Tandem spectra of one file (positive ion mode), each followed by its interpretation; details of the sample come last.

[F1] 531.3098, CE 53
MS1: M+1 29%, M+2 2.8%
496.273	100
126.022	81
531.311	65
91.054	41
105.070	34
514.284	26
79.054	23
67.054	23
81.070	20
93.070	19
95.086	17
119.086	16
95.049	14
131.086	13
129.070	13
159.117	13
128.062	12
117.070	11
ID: Ion formula probably C26H47N2O7S+. Another ion of the same compound would help confirm this. Confidence 0.57. RT = 4.2 min

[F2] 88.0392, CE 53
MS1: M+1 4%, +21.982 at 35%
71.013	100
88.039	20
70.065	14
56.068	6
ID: Composition C3H6NO2+; not identified further. Confidence 1.00. RT = 4.2 min

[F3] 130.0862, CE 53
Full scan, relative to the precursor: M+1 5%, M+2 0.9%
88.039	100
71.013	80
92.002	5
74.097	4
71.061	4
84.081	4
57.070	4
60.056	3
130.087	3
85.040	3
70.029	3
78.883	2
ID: C6H12NO2+; most likely C6H11NO2 as [M+H]+. No structure assigned. Confidence 0.95. RT = 4.3 min.
Candidates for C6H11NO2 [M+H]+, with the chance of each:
  9% CC(C)NC(=O)C=CO (in silico)
  3% 3-propoxyprop-2-enamide, CCCOC=CC(N)=O
  3% 3-hydroxy-N-propylprop-2-enamide, CCCNC(=O)C=CO
  85% not listed

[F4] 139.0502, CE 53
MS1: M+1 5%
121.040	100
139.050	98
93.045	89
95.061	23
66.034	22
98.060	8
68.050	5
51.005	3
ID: C6H6N2O2, seen as [M+H]+. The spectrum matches Urocanic acid, n1c[nH]c(C=CC(=O)O)c1 (MSI level 2). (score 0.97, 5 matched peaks). RT = 4.3 min

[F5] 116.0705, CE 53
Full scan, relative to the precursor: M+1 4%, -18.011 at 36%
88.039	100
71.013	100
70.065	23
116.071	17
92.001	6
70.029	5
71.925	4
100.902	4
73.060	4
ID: Peaks explained: 88.039 C3H6NO2+, 71.013 C3H3O2+, 70.065 C4H8N+, 70.029 C3H4NO+. C5H10NO2+; most likely C5H9NO2 as [M+H]+. No structure assigned. Confidence 0.96. RT = 4.4 min

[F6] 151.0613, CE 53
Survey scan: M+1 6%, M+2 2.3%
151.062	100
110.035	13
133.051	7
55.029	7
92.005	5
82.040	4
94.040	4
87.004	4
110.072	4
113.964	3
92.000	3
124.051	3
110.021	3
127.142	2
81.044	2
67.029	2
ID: Composition C6H7N4O+; not identified further. Class: Imidazopyrimidines. Confidence 1.00. RT = 4.4 min

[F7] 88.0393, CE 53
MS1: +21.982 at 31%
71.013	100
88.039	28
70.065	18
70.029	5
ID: Composition C3H6NO2+; not identified further. Confidence 1.00. RT = 4.6 min

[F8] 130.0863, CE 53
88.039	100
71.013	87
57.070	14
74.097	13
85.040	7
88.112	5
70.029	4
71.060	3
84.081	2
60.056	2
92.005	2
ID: Fragment formulas: 88.039 C3H6NO2+, 74.097 C4H12N+, 71.013 C3H3O2+, 57.070 C4H9+. C6H12NO2+; most likely C6H11NO2 as [M+H]+. No structure assigned. Confidence 0.95. RT = 4.7 min.
Candidates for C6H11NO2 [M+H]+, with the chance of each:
  9% CC(C)NC(=O)C=CO (in silico)
  3% 3-propoxyprop-2-enamide, CCCOC=CC(N)=O
  3% 3-hydroxy-N-propylprop-2-enamide, CCCNC(=O)C=CO
  85% not listed

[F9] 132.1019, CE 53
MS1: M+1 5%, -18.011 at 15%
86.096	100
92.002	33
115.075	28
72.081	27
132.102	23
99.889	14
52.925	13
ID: C6H14NO2+; most likely C6H13NO2 as [M+H]+. No structure assigned. Class: Carboxylic acids and derivatives. Confidence 0.94. RT = 4.7 min.
Candidates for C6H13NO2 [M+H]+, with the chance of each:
  10% Isoleucine, CCC(C)C(N)C(=O)O
  3% Leucine, CC(C)CC(N)C(=O)O
  87% not listed

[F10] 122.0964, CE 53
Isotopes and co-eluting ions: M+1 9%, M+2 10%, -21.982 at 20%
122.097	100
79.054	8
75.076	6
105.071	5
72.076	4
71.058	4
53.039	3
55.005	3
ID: Composition C8H12N+; not identified further. Confidence 1.00. RT = 4.7 min

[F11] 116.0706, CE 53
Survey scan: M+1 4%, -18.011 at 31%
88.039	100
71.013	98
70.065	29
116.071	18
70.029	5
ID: Fragments: 88.039 C3H6NO2+, 71.013 C3H3O2+, 70.065 C4H8N+. C5H10NO2+; most likely C5H9NO2 as [M+H]+. No structure assigned. Confidence 0.97. RT = 4.8 min

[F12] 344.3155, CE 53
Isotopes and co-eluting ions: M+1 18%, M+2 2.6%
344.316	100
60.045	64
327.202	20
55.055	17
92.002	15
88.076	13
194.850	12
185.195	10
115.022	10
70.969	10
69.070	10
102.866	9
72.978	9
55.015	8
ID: Composition C20H42NO3+; not identified further. Confidence 0.92. RT = 4.8 min

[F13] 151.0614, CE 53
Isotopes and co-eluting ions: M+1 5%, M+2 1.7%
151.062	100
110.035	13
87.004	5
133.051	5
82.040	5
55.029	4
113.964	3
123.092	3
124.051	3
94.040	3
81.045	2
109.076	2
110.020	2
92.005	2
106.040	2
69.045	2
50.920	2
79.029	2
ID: Assigned ions: 133.051 C6H5N4+, 110.035 C4H4N3O+. Composition C6H7N4O+; not identified further. Class: Imidazopyrimidines. Confidence 1.00. RT = 4.8 min

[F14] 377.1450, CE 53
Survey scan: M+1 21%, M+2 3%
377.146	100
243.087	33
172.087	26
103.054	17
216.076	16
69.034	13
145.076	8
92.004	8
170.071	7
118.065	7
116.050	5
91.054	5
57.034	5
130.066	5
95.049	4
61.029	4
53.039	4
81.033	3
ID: Assigned ions: 216.076 C11H10N3O2+, 172.087 C10H10N3+, 103.054 C8H7+. C17H20N4O6, [M+H]+: Riboflavin or an isomer (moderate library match). Cc1cc2nc3c(=O)[nH]c(=O)nc-3n(CC(O)C(O)C(O)CO)c2cc1C. Belongs to Organoheterocyclic compounds > Pteridines and derivatives. RT = 4.8 min

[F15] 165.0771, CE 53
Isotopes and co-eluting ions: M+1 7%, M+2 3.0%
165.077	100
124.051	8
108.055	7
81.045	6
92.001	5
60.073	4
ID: Composition C7H9N4O+; not identified further. Confidence 0.97. RT = 4.8 min

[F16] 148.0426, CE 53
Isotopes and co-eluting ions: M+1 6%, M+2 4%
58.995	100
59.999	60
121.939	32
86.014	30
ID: Composition C5H10NO2S+; not identified further. Confidence 0.97. RT = 4.9 min

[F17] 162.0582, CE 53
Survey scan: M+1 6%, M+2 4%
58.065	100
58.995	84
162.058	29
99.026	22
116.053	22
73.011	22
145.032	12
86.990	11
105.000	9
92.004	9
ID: Fragment formulas: 58.995 C2H3S+, 58.065 C3H8N+. Composition C6H12NO2S+; not identified further. Class: Carboxylic acids and derivatives. Confidence 1.00. RT = 4.9 min

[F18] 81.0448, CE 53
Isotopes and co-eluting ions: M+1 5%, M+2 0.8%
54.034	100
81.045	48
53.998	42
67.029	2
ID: C4H5N2+; most likely C4H4N2 as [M+H]+. No structure assigned. Confidence 0.90. RT = 5.0 min.
Candidates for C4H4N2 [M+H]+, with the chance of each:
  30% Pyrimidine, c1cncnc1
  17% Pyrazine, c1cnccn1
  9% Succinonitrile, N#CCCC#N
  8% Pyridazine, c1ccnnc1
  6% cyclobut-3-ene-1,2-diimine, N=c1ccc1=N
  30% not listed

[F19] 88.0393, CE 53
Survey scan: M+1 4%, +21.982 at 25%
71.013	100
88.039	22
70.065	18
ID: Composition C3H6NO2+; not identified further. Confidence 1.00. RT = 5.0 min

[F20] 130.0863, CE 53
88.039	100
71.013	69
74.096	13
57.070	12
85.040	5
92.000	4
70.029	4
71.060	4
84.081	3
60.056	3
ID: C6H12NO2+; most likely C6H11NO2 as [M+H]+. No structure assigned. Confidence 0.95. RT = 5.0 min.
Candidates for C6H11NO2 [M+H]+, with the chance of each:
  9% CC(C)NC(=O)C=CO (in silico)
  3% 3-propoxyprop-2-enamide, CCCOC=CC(N)=O
  3% 3-hydroxy-N-propylprop-2-enamide, CCCNC(=O)C=CO
  85% not listed

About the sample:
MS platform: Thermo Q Exactive Orbitrap
Study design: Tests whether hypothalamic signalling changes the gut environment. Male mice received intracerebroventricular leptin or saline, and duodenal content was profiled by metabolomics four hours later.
Run details: run type: pooled QC; sample source: Quality Control; treatment group: Quality Control; material: Duodenum; chromatography: HILIC; Merck SeQuant ZIC-HILIC (150 x 2.1 mm, 5 µm)
Dataset: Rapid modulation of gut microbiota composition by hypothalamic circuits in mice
